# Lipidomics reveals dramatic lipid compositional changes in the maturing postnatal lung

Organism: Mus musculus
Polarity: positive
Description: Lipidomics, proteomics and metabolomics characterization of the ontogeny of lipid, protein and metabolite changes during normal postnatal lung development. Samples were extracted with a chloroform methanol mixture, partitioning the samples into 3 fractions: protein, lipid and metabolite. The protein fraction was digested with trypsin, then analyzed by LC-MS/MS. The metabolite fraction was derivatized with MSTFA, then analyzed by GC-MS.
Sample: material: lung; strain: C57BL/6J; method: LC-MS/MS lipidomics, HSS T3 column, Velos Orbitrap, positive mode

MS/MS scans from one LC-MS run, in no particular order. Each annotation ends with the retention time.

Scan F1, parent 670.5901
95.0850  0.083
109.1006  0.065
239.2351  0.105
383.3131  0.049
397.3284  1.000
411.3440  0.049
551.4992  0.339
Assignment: Lipid: TG 37:0 (C40H76O6, [M+NH4]+). Sum composition; the individual chains are not resolved. Elutes at 64.94 min.
Annotated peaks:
  m/z 95.0850 C7H11+
  m/z 109.1006 C8H13+
  m/z 239.2351 C16H31O+
  m/z 383.3131 C23H43O4+
  m/z 397.3284 C24H45O4+
  m/z 411.3440 C25H47O4+
  m/z 551.4992 C35H67O4+ (loss of C5H13NO2)

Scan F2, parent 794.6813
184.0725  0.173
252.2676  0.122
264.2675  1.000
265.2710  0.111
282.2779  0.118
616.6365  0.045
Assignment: C48H92NO7+; most likely C48H93NO8 as [M+H-H2O]+. No structure assigned. Estimated probability 0.99. Elutes at 62.84 min.
Annotated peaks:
  m/z 184.0725 C9H12O4+•
  m/z 252.2676 C17H34N+
  m/z 264.2675 C18H34N+
  m/z 282.2779 C18H36NO+
  m/z 616.6365 C42H82NO+ (loss of C6H10O6)

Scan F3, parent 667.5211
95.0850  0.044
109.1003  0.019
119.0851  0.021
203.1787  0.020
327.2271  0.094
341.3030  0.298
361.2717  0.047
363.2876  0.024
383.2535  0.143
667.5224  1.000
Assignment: Ion formula probably C41H72NaO5+. Elutes at 60.99 min.
Annotated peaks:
  m/z 95.0850 C7H11+
  m/z 109.1003 C8H13+
  m/z 119.0851 C9H11+
  m/z 203.1787 C15H23+
  m/z 327.2271 C20H32NaO2+
  m/z 341.3030 C21H41O3+
  m/z 361.2717 C23H37O3+
  m/z 363.2876 C23H39O3+
  m/z 383.2535 C23H36NaO3+
  m/z 667.5224 C41H72NaO5+ precursor

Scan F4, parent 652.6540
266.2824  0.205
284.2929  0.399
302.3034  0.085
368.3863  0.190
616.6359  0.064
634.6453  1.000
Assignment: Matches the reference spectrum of Cer 42:0;O2: C42H85NO3, ion [M+H]+. Elutes at 63.58 min.
Annotated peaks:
  m/z 266.2824 C18H36N+
  m/z 284.2929 C18H38NO+
  m/z 302.3034 C18H40NO2+
  m/z 368.3863 C24H50NO+
  m/z 616.6359 C42H82NO+ (loss of 2 H2O)
  m/z 634.6453 C42H84NO2+ (loss of H2O)

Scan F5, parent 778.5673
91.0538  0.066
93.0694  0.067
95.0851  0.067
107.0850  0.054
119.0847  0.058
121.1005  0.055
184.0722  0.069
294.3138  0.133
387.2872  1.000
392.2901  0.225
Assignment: Composition C45H81NO7P+; not identified further. Estimated probability 1.00. Elutes at 58.08 min.
Annotated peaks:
  m/z 91.0538 C7H7+
  m/z 93.0694 C7H9+
  m/z 95.0851 C7H11+
  m/z 107.0850 C8H11+
  m/z 119.0847 C9H11+
  m/z 121.1005 C9H13+
  m/z 184.0722 C5H15NO4P+
  m/z 294.3138 C20H40N+
  m/z 387.2872 C25H39O3+
  m/z 392.2901 C20H43NO4P+

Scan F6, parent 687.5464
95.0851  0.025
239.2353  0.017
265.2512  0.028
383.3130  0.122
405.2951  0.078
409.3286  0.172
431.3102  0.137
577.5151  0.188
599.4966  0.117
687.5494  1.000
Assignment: C41H76NaO6+; most likely C41H76O6 as [M+Na]+. No structure assigned. Estimated probability 1.00. Elutes at 64.39 min.
Annotated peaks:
  m/z 95.0851 C7H11+
  m/z 239.2353 C16H31O+
  m/z 265.2512 C18H33O+
  m/z 405.2951 C23H42NaO4+
  m/z 431.3102 C25H44NaO4+
  m/z 599.4966 C37H68NaO4+ (loss of C4H8O2)
  m/z 687.5494 C41H76NaO6+ precursor

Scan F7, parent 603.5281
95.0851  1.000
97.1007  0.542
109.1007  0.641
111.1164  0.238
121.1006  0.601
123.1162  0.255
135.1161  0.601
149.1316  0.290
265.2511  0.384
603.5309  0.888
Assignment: C39H71O4+; most likely C39H72O5 as [M+H-H2O]+. No structure assigned. Estimated probability 0.96. Elutes at 60.81 min.
Annotated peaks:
  m/z 95.0851 C7H11+
  m/z 97.1007 C7H13+
  m/z 109.1007 C8H13+
  m/z 111.1164 C8H15+
  m/z 121.1006 C9H13+
  m/z 123.1162 C9H15+
  m/z 135.1161 C10H15+
  m/z 149.1316 C11H17+
  m/z 265.2511 C18H33O+
  m/z 603.5309 C39H71O4+ precursor

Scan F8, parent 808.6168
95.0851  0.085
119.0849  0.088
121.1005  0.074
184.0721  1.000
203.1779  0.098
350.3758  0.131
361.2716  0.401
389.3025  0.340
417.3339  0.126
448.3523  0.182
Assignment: Composition C47H87NO7P+; not identified further. Estimated probability 0.99. Elutes at 63.35 min.
Annotated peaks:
  m/z 95.0851 C7H11+
  m/z 119.0849 C9H11+
  m/z 121.1005 C9H13+
  m/z 184.0721 C5H15NO4P+
  m/z 203.1779 C15H23+
  m/z 350.3758 C24H48N+
  m/z 361.2716 C23H37O3+
  m/z 389.3025 C25H41O3+
  m/z 417.3339 C27H45O3+
  m/z 448.3523 C24H51NO4P+

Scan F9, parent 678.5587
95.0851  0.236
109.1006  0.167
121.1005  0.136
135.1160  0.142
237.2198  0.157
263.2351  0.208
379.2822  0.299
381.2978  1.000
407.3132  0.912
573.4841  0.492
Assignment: C41H76NO6+; most likely C41H72O6 as [M+NH4]+. No structure assigned. Likely class: Glycerolipids. Estimated probability 0.98. Elutes at 60.94 min.
Annotated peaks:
  m/z 95.0851 C7H11+
  m/z 109.1006 C8H13+
  m/z 121.1005 C9H13+
  m/z 135.1160 C10H15+
  m/z 237.2198 C16H29O+
  m/z 263.2351 C18H31O+
  m/z 379.2822 C23H39O4+
  m/z 381.2978 C23H41O4+
  m/z 407.3132 C25H43O4+
  m/z 573.4841 C37H65O4+ (loss of C4H11NO2)

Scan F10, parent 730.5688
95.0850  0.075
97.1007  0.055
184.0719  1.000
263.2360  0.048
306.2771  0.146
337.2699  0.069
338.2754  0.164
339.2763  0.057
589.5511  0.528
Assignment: Composition C41H81NO7P+; not identified further. Likely class: Glycerophospholipids. Estimated probability 1.00. Elutes at 58.67 min.
Annotated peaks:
  m/z 95.0850 C7H11+
  m/z 97.1007 C7H13+
  m/z 184.0719 C5H15NO4P+
  m/z 263.2360 C18H31O+
  m/z 306.2771 C20H36NO+
  m/z 589.5511 C39H73O3+ (loss of C2H8NO4P)

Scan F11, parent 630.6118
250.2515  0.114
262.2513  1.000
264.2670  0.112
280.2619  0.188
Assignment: Composition C42H80NO2+; not identified further. Likely class: Fatty Acyls. Estimated probability 1.00. Elutes at 64.11 min.
Annotated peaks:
  m/z 250.2515 C17H32N+
  m/z 262.2513 C18H32N+
  m/z 264.2670 C18H34N+
  m/z 280.2619 C18H34NO+

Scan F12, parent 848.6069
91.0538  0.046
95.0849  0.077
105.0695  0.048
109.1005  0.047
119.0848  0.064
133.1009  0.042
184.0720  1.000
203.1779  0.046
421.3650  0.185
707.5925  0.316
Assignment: Level 4: C49H87NO8P+. Elutes at 59.66 min.
Annotated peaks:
  m/z 91.0538 C7H7+
  m/z 95.0849 C7H11+
  m/z 105.0695 C8H9+
  m/z 109.1005 C8H13+
  m/z 119.0848 C9H11+
  m/z 133.1009 C10H13+
  m/z 184.0720 C5H15NO4P+
  m/z 203.1779 C15H23+
  m/z 421.3650 C27H49O3+
  m/z 707.5925 C47H79O4+ (loss of C2H8NO4P)

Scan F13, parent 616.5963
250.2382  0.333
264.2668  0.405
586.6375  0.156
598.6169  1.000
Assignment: [M+H-H2O]+ of Cer 18:1;O2/23:1, C41H79NO3 (rule-based lipid annotation). Elutes at 62.23 min.
Annotated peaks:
  m/z 264.2668 C18H34N+

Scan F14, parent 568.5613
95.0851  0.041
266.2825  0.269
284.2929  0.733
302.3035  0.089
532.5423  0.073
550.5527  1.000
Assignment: [M+H]+ of Cer 36:0;O2, C36H73NO3; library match, given at the level the spectrum supports. Elutes at 59.15 min.
Annotated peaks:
  m/z 95.0851 C7H11+
  m/z 266.2825 C18H36N+
  m/z 284.2929 C18H38NO+
  m/z 302.3035 C18H40NO2+
  m/z 532.5423 C36H70NO+ (loss of 2 H2O)
  m/z 550.5527 C36H72NO2+ (loss of H2O)

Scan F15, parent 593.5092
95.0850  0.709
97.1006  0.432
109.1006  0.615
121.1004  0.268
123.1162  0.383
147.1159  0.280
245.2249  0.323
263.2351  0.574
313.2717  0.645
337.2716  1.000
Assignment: C37H69O5+; most likely C37H68O5 as [M+H]+. No structure assigned. Estimated probability 0.98. Elutes at 58.55 min.
Annotated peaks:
  m/z 95.0850 C7H11+
  m/z 97.1006 C7H13+
  m/z 109.1006 C8H13+
  m/z 121.1004 C9H13+
  m/z 123.1162 C9H15+
  m/z 147.1159 C11H15+
  m/z 245.2249 C18H29+
  m/z 263.2351 C18H31O+
  m/z 313.2717 C19H37O3+
  m/z 337.2716 C21H37O3+

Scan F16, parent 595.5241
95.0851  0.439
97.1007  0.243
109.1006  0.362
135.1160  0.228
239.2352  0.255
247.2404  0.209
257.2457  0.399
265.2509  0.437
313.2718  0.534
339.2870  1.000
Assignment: C37H71O5+; most likely C37H70O5 as [M+H]+. No structure assigned. Estimated probability 1.00. Elutes at 60.63 min.
Annotated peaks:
  m/z 95.0851 C7H11+
  m/z 97.1007 C7H13+
  m/z 109.1006 C8H13+
  m/z 135.1160 C10H15+
  m/z 239.2352 C16H31O+
  m/z 247.2404 C18H31+
  m/z 257.2457 C16H33O2+
  m/z 265.2509 C18H33O+
  m/z 313.2718 C19H37O3+
  m/z 339.2870 C21H39O3+

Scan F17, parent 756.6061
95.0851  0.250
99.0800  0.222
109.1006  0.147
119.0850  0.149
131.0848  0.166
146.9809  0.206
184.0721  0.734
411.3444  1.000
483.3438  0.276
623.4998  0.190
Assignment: [M+NH4]+ of TG 44:6, C47H78O6 (rule-based lipid annotation). Elutes at 63.79 min.
Annotated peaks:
  m/z 95.0851 C7H11+
  m/z 99.0800 C6H11O+
  m/z 109.1006 C8H13+
  m/z 119.0850 C9H11+
  m/z 131.0848 C10H11+
  m/z 411.3444 C25H47O4+
  m/z 483.3438 C31H47O4+
  m/z 623.4998 C41H67O4+ (loss of C6H15NO2)

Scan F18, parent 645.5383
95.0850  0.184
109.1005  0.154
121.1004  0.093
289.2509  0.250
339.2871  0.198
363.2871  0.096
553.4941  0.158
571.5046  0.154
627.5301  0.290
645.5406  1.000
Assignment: C41H73O5+; most likely C41H72O5 as [M+H]+. No structure assigned. Estimated probability 0.94. Elutes at 59.57 min.
Annotated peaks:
  m/z 95.0850 C7H11+
  m/z 109.1005 C8H13+
  m/z 121.1004 C9H13+
  m/z 289.2509 C20H33O+
  m/z 339.2871 C21H39O3+
  m/z 363.2871 C23H39O3+
  m/z 553.4941 C38H65O2+ (loss of C3H8O3)
  m/z 571.5046 C38H67O3+ (loss of C3H6O2)
  m/z 627.5301 C41H71O4+ (loss of H2O)
  m/z 645.5406 C41H73O5+ precursor

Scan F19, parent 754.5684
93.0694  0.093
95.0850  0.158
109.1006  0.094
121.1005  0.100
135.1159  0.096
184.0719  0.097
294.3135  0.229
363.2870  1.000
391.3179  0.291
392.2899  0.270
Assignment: Composition C43H81NO7P+; not identified further. Estimated probability 1.00. Elutes at 59.81 min.
Annotated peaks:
  m/z 93.0694 C7H9+
  m/z 95.0850 C7H11+
  m/z 109.1006 C8H13+
  m/z 121.1005 C9H13+
  m/z 135.1159 C10H15+
  m/z 184.0719 C5H15NO4P+
  m/z 294.3135 C20H40N+
  m/z 363.2870 C23H39O3+
  m/z 391.3179 C25H43O3+
  m/z 392.2899 C20H43NO4P+

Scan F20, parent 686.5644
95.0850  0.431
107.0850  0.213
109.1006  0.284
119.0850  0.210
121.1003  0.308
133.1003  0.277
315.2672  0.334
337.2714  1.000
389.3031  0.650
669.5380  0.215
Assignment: diacylglycerol; DG 18:2_22:4; C43H72O5; [M+NH4]+. Double-bond positions are not determined. Elutes at 58.54 min.
Annotated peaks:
  m/z 95.0850 C7H11+
  m/z 107.0850 C8H11+
  m/z 109.1006 C8H13+
  m/z 119.0850 C9H11+
  m/z 121.1003 C9H13+
  m/z 133.1003 C10H13+
  m/z 315.2672 C22H35O+
  m/z 337.2714 C21H37O3+
  m/z 389.3031 C25H41O3+

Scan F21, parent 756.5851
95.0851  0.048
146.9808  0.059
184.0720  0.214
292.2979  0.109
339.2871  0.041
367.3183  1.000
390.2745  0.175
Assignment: Composition C43H83NO7P+; not identified further. Estimated probability 0.99. Elutes at 60.30 min.
Annotated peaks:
  m/z 95.0851 C7H11+
  m/z 184.0720 C5H15NO4P+
  m/z 292.2979 C20H38N+
  m/z 339.2871 C21H39O3+
  m/z 367.3183 C23H43O3+
  m/z 390.2745 C20H41NO4P+

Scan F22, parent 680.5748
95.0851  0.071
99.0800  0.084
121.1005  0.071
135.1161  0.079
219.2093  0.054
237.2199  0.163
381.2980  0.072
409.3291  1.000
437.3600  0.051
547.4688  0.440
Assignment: Lipid: TG 38:2 (C41H74O6, [M+NH4]+). Elutes at 62.52 min.
Annotated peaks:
  m/z 95.0851 C7H11+
  m/z 99.0800 C6H11O+
  m/z 121.1005 C9H13+
  m/z 135.1161 C10H15+
  m/z 219.2093 C16H27+
  m/z 237.2199 C16H29O+
  m/z 381.2980 C23H41O4+
  m/z 409.3291 C25H45O4+
  m/z 437.3600 C27H49O4+
  m/z 547.4688 C35H63O4+ (loss of C6H15NO2)

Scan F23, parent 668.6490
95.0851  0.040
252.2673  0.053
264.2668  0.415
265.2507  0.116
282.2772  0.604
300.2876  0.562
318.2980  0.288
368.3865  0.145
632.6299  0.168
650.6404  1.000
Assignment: C42H86NO4+; most likely C42H85NO4 as [M+H]+. No structure assigned. Estimated probability 0.97. Elutes at 64.31 min.
Annotated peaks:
  m/z 95.0851 C7H11+
  m/z 252.2673 C17H34N+
  m/z 264.2668 C18H34N+
  m/z 265.2507 C18H33O+
  m/z 282.2772 C18H36NO+
  m/z 300.2876 C18H38NO2+
  m/z 318.2980 C18H40NO3+
  m/z 368.3865 C24H50NO+
  m/z 632.6299 C42H82NO2+ (loss of 2 H2O)
  m/z 650.6404 C42H84NO3+ (loss of H2O)

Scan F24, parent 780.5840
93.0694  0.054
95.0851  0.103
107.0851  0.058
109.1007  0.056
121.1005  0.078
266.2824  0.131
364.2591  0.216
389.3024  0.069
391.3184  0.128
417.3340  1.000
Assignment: Composition C45H83NO7P+; not identified further. Estimated probability 0.98. Elutes at 59.42 min.
Annotated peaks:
  m/z 93.0694 C7H9+
  m/z 95.0851 C7H11+
  m/z 107.0851 C8H11+
  m/z 109.1007 C8H13+
  m/z 121.1005 C9H13+
  m/z 266.2824 C18H36N+
  m/z 364.2591 C18H39NO4P+
  m/z 389.3024 C25H41O3+
  m/z 391.3184 C25H43O3+
  m/z 417.3340 C27H45O3+

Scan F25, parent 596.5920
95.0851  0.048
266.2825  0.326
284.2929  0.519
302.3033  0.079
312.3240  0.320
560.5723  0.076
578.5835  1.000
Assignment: C38H77NO3, seen as [M+H]+: Cer 38:0;O2. Elutes at 61.86 min.
Annotated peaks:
  m/z 95.0851 C7H11+
  m/z 266.2825 C18H36N+
  m/z 284.2929 C18H38NO+
  m/z 302.3033 C18H40NO2+
  m/z 312.3240 C20H42NO+
  m/z 560.5723 C38H74NO+ (loss of 2 H2O)
  m/z 578.5835 C38H76NO2+ (loss of H2O)

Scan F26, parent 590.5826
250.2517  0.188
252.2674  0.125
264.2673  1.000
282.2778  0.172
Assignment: [M+H-H2O]+ of Cer 18:1;O2/21:0, C39H77NO3 (rule-based lipid annotation). Double-bond positions are not determined. Elutes at 62.22 min.
Annotated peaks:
  m/z 250.2517 C17H32N+
  m/z 252.2674 C17H34N+
  m/z 264.2673 C18H34N+
  m/z 282.2778 C18H36NO+

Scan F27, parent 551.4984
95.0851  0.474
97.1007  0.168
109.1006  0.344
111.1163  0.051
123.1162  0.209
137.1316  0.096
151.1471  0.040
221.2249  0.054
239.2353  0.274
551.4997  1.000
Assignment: Composition C35H67O4+; not identified further. Estimated probability 1.00. Elutes at 60.12 min.
Annotated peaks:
  m/z 95.0851 C7H11+
  m/z 97.1007 C7H13+
  m/z 109.1006 C8H13+
  m/z 111.1163 C8H15+
  m/z 123.1162 C9H15+
  m/z 137.1316 C10H17+
  m/z 151.1471 C11H19+
  m/z 221.2249 C16H29+
  m/z 239.2353 C16H31O+
  m/z 551.4997 C35H67O4+ precursor

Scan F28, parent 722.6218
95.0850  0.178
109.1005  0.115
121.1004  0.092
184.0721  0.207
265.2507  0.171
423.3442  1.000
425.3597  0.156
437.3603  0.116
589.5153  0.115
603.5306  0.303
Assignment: Lipid: TG 41:2 (C44H80O6, [M+NH4]+). Elutes at 65.22 min.
Annotated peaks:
  m/z 95.0850 C7H11+
  m/z 109.1005 C8H13+
  m/z 121.1004 C9H13+
  m/z 265.2507 C18H33O+
  m/z 423.3442 C26H47O4+
  m/z 425.3597 C26H49O4+
  m/z 437.3603 C27H49O4+
  m/z 589.5153 C38H69O4+ (loss of C6H15NO2)
  m/z 603.5306 C39H71O4+ (loss of C5H13NO2)

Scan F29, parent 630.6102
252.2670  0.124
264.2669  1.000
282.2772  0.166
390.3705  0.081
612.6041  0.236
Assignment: Head-group and chain ions give ceramide: Cer 18:1;O2/24:1, C42H81NO3, [M+H-H2O]+. Elutes at 60.82 min.
Annotated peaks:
  m/z 252.2670 C17H34N+
  m/z 264.2669 C18H34N+
  m/z 282.2772 C18H36NO+
  m/z 390.3705 C26H48NO+
  m/z 612.6041 C42H78NO+ (loss of H2O)

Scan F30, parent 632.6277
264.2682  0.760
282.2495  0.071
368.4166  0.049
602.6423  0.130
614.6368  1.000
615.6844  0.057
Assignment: Lipid: Cer 18:1;O2/24:0 (C42H83NO3, [M+H-H2O]+). Elutes at 64.86 min.
Annotated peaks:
  m/z 264.2682 C18H34N+

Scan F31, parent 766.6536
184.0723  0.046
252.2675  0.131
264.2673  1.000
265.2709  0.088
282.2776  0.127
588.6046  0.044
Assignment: C46H88NO7+; most likely C46H89NO8 as [M+H-H2O]+. No structure assigned. Likely class: Sphingolipids. Estimated probability 0.99. Elutes at 60.72 min.
Annotated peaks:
  m/z 252.2675 C17H34N+
  m/z 264.2673 C18H34N+
  m/z 282.2776 C18H36NO+
  m/z 588.6046 C40H78NO+ (loss of C6H10O6)

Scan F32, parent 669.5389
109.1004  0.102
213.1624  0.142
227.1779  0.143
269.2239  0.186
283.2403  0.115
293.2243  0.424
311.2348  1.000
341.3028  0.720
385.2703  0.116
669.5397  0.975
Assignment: Lipid DG 18:0_22:6 (C43H72O5, [M+H]+), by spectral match. Elutes at 60.44 min.
Annotated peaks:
  m/z 109.1004 C8H13+
  m/z 213.1624 C16H21+
  m/z 227.1779 C17H23+
  m/z 269.2239 C20H29+
  m/z 283.2403 C21H31+
  m/z 293.2243 C22H29+
  m/z 311.2348 C22H31O+
  m/z 341.3028 C21H41O3+
  m/z 385.2703 C25H37O3+
  m/z 669.5397 C43H73O5+ precursor

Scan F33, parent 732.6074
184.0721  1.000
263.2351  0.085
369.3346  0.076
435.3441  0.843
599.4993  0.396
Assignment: Level 3: TG 42:4 | C45H78O6 | [M+NH4]+. Elutes at 63.40 min.
Annotated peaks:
  m/z 263.2351 C18H31O+
  m/z 369.3346 C23H45O3+
  m/z 435.3441 C27H47O4+
  m/z 599.4993 C39H67O4+ (loss of C6H15NO2)

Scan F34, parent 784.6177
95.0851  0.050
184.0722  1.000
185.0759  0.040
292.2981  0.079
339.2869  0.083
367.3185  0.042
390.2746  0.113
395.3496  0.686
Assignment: Composition C45H87NO7P+; not identified further. Estimated probability 0.97. Elutes at 62.99 min.
Annotated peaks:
  m/z 95.0851 C7H11+
  m/z 184.0722 C5H15NO4P+
  m/z 292.2981 C20H38N+
  m/z 339.2869 C21H39O3+
  m/z 367.3185 C23H43O3+
  m/z 390.2746 C20H41NO4P+
  m/z 395.3496 C25H47O3+
